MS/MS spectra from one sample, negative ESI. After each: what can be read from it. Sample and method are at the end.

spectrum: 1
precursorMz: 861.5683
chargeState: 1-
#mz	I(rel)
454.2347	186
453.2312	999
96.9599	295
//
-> No confident match or formula. RT 12.2 min. CE 30.

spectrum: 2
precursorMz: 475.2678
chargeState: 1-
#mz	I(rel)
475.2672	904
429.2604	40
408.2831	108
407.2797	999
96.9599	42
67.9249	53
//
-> Ion formula C25H40NaO7-; adduct and structure open. This ion alone may not settle the call. RT 12.3 min. CE 30.
Annotated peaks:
  407.2797 = C24H39O5- (loss of CHNaO2)
  475.2672 = C25H40NaO7- precursor

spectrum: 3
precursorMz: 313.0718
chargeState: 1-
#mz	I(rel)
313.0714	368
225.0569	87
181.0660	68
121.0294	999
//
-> Ion C17H13O6-, likely [M-H]- of C17H14O6; structure open. RT 12.2 min. CE 30.
Annotated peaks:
  121.0294 = C7H5O2-
  181.0660 = C13H9O-
  313.0714 = C17H13O6- precursor

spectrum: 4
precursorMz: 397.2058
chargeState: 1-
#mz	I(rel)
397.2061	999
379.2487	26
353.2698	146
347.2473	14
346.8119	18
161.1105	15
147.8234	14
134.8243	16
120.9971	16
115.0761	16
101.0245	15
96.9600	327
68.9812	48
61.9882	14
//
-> No annotation. RT 12.2 min. CE 30.

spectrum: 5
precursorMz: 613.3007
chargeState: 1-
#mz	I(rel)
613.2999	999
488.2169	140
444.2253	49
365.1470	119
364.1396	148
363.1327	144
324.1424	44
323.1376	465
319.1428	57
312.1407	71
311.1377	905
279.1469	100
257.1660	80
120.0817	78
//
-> Ion C33H42N4NaO6-, likely [M+Na-2H]- of C33H44N4O6; structure open. Likely class: Tetrapyrroles and derivatives. This ion alone may not settle the call. RT 12.4 min. CE 30.
Annotated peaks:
  120.0817 = C8H10N-
  257.1660 = C16H21N2O-
  311.1377 = C16H20N2NaO3-
  319.1428 = C18H20N2NaO2-
  323.1376 = C17H20N2NaO3-
  363.1327 = C19H20N2NaO4-
  444.2253 = C25H31N3NaO3-
  488.2169 = C26H31N3NaO5-
  613.2999 = C33H42N4NaO6- precursor

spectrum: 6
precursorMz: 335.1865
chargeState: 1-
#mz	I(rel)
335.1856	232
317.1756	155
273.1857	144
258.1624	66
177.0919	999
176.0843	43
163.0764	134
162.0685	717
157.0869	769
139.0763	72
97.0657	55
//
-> Ion formula C19H27O5-; adduct and structure open. RT 12.2 min. CE 30.
Annotated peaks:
  97.0657 = C6H9O-
  139.0763 = C8H11O2-
  157.0869 = C8H13O3-
  162.0685 = C10H10O2-•
  163.0764 = C10H11O2-
  177.0919 = C11H13O2-
  273.1857 = C18H25O2- (loss of CH2O3)
  317.1756 = C19H25O4- (loss of H2O)
  335.1856 = C19H27O5- precursor

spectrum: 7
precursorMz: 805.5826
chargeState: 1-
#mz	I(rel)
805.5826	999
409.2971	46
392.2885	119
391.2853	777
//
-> Unassigned. RT 12.3 min. CE 30.

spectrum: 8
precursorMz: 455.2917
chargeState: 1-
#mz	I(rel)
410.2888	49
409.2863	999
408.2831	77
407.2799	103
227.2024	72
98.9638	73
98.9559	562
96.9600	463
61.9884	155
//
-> No confident match or formula. RT 12.3 min. CE 30.

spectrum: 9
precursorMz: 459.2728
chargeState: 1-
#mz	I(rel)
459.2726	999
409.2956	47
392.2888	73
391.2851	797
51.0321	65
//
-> Ion formula C25H40NaO6-; adduct and structure open. This ion alone may not settle the call. RT 12.3 min. CE 30.
Annotated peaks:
  391.2851 = C24H39O4- (loss of CHNaO2)
  459.2726 = C25H40NaO6- precursor

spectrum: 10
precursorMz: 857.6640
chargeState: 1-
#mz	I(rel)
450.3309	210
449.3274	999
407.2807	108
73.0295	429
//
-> Unknown. RT 12.2 min. CE 30.

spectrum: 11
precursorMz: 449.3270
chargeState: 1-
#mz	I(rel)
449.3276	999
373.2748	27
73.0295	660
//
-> Ion formula C27H45O5-; adduct and structure open. RT 12.2 min. CE 30.
Annotated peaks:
  73.0295 = C3H5O2-
  373.2748 = C24H37O3- (loss of C3H8O2)
  449.3276 = C27H45O5- precursor

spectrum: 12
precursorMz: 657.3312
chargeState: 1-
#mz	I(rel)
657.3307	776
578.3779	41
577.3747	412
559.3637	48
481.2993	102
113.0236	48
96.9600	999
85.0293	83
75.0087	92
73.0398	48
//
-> Ion C33H53O11S-, likely [M-H]- of C33H54O11S; structure open. RT 12.2 min. CE 30.
Annotated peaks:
  75.0087 = C2H3O3-
  85.0293 = C4H5O2-
  96.9600 = HO4S-
  113.0236 = C5H5O3-
  481.2993 = C27H45O5S-
  559.3637 = C33H51O7- (loss of H2O4S)
  577.3747 = C33H53O8- (loss of SO3)
  657.3307 = C33H53O11S- precursor
Chance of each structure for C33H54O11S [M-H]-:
  CC(C)CCCC(C)C1CCC2C3CC(OS(=O)(=O)O)C4CC(OC5OC(C(=O)O)C(O)C(O)C5O)CCC4(C)C3=CCC12C (in silico): 0.13
  CC(C)C(CCC(C)C1CCC2C3CC=C4CC(OS(=O)(=O)O)CCC4(C)C3CCC12C)OC1OC(C(=O)O)C(O)C(O)C1O: 0.11
  not listed: 0.76

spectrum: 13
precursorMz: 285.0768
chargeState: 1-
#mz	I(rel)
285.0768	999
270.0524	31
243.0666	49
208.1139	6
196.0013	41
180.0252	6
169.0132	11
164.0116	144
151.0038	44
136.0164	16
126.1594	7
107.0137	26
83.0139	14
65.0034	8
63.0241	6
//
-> [M-H]-, C16H14O5, COc1ccc(C2CC(=O)c3c(O)cc(O)cc3O2)cc1, isosakuranetin [level 2] No standard was run, so an isomer is possible. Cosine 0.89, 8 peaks. RT 12.2 min. CE 30.
Annotated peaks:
  83.0139 = C4H3O2-
  136.0164 = C7H4O3-•
  243.0666 = C14H11O4- (loss of C2H2O)
  270.0524 = C15H10O5-•
  285.0768 = C16H13O5- precursor

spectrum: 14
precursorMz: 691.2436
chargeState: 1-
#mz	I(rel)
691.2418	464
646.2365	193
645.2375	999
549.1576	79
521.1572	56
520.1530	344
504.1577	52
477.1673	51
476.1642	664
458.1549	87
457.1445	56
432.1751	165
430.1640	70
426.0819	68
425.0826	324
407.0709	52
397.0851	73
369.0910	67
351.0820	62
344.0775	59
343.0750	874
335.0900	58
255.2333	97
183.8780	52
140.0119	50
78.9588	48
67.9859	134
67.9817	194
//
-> No annotation. RT 12.4 min. CE 30.

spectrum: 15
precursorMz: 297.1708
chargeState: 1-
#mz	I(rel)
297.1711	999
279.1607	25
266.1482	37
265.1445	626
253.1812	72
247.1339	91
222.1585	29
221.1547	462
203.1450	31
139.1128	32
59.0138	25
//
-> Ion C16H25O5-, likely [M-H]- of C16H26O5; structure open. RT 12.3 min. CE 30.
Annotated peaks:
  59.0138 = C2H3O2-
  139.1128 = C9H15O-
  203.1450 = C14H19O- (loss of C2H6O4)
  221.1547 = C14H21O2- (loss of C2H4O3)
  247.1339 = C15H19O3- (loss of CH6O2)
  253.1812 = C15H25O3- (loss of CO2)
  265.1445 = C15H21O4- (loss of CH4O)
  279.1607 = C16H23O4- (loss of H2O)
  297.1711 = C16H25O5- precursor
Chance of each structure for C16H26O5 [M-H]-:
  9-(2-methoxy-3,4-dimethyl-5-oxofuran-2-yl)nonanoic acid, COC1(CCCCCCCCC(=O)O)OC(=O)C(C)=C1C (in silico): 0.13
  not listed: 0.87

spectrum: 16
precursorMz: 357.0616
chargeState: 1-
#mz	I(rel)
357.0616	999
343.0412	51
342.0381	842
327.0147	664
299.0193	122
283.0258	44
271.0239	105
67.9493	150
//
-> Ion C18H13O8-, likely [M-H]- of C18H14O8; structure open. RT 12.4 min. CE 30.
Annotated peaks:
  342.0381 = C17H10O8-•
  357.0616 = C18H13O8- precursor
Chance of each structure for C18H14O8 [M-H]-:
  Dichotomitin, COc1cc(-c2coc3cc4c(c(O)c3c2=O)OCO4)cc(O)c1OC: 0.12
  not listed: 0.88

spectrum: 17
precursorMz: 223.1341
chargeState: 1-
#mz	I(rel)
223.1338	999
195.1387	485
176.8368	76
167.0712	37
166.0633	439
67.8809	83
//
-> Ion C13H19O3-, likely [M-H]- of C13H20O3; structure open. RT 12.2 min. CE 30.
Annotated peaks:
  166.0633 = C9H10O3-•
  167.0712 = C9H11O3- (loss of C4H8)
  195.1387 = C12H19O2- (loss of CO)
  223.1338 = C13H19O3- precursor
Chance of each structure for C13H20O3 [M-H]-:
  CC(C)(C)C(c1c(O)c(=O)c1=O)C(C)(C)C: 0.04
  4,6-ditert-butyl-3-hydroxypyran-2-one, CC(C)(C)c1cc(C(C)(C)C)c(O)c(=O)o1: 0.03
  CCC(C)C1=C(O)C(=O)C(C)(CC)C(=O)C1 (in silico): 0.03
  not listed: 0.90

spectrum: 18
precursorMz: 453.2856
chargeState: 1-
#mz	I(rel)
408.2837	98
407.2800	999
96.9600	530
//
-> Ion formula C25H41O7-; adduct and structure open. RT 12.3 min. CE 30.
Annotated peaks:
  407.2800 = C24H39O5- (loss of CH2O2)

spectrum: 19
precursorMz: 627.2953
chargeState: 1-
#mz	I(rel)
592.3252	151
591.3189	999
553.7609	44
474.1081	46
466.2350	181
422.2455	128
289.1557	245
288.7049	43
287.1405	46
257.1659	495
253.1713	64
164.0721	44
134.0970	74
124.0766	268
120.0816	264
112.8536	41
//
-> Ion C33H44ClN4O6-, likely [M+Cl]- of C33H44N4O6; structure open. Likely class: Tetrapyrroles and derivatives. RT 12.4 min. CE 30.
Annotated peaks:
  120.0816 = C8H10N-
  124.0766 = C7H10NO-
  134.0970 = C9H12N-
  164.0721 = C9H10NO2-
  253.1713 = C17H21N2-
  257.1659 = C16H21N2O-
  287.1405 = C16H19N2O3-
  289.1557 = C16H21N2O3-
  591.3189 = C33H43N4O6- (loss of HCl)
Chance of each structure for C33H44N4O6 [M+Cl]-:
  CCC1=C(C)C(Cc2[nH]c(Cc3[nH]c(C=C4NC(=O)C(C)C4CC)c(C)c3CCC(=O)O)c(CCC(=O)O)c2C)NC1=O: 0.24
  CCC1=C(C)C(Cc2[nH]c(Cc3[nH]c(CC4NC(=O)C(CC)=C4C)c(C)c3CCC(=O)O)c(CCC(=O)O)c2C)NC1=O: 0.04
  not listed: 0.72

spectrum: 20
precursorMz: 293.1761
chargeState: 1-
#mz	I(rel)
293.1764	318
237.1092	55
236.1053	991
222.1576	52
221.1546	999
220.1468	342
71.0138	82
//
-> No confident match or formula. RT 12.4 min. CE 30.

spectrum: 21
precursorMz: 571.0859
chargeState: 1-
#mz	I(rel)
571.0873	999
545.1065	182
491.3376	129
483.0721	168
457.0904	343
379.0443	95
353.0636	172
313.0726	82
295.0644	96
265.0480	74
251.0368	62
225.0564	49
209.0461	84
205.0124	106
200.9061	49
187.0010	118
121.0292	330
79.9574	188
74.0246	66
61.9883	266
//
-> Ion formula C28H20NaO12-; adduct and structure open. This ion alone may not settle the call. RT 12.4 min. CE 30.
Annotated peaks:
  121.0292 = C7H5O2-
  205.0124 = C8H6NaO5-
  209.0461 = C10H9O5-
  225.0564 = C14H9O3-
  265.0480 = C14H10NaO4-
  313.0726 = C17H13O6-
  353.0636 = C17H14NaO7-
  379.0443 = C18H12NaO8-
  457.0904 = C24H18NaO8-
  483.0721 = C27H15O9- (loss of CH5NaO3)
  571.0873 = C28H20NaO12- precursor

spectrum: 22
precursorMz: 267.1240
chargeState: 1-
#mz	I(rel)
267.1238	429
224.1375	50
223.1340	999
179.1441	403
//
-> Ion C14H19O5-, likely [M-H]- of C14H20O5; structure open. RT 12.4 min. CE 30.
Annotated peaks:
  179.1441 = C12H19O- (loss of C2O4)
  223.1340 = C13H19O3- (loss of CO2)
  267.1238 = C14H19O5- precursor
Chance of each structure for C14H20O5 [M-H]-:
  CCCCCc1oc(CCC(=O)O)c(C(=O)O)c1C: 0.45
  2-(2-carboxyethyl)-4,5-dipropylfuran-3-carboxylic acid, CCCc1oc(CCC(=O)O)c(C(=O)O)c1CCC: 0.04
  not listed: 0.51

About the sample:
Mass spectrometer: Thermo Scientific Q Exactive Plus
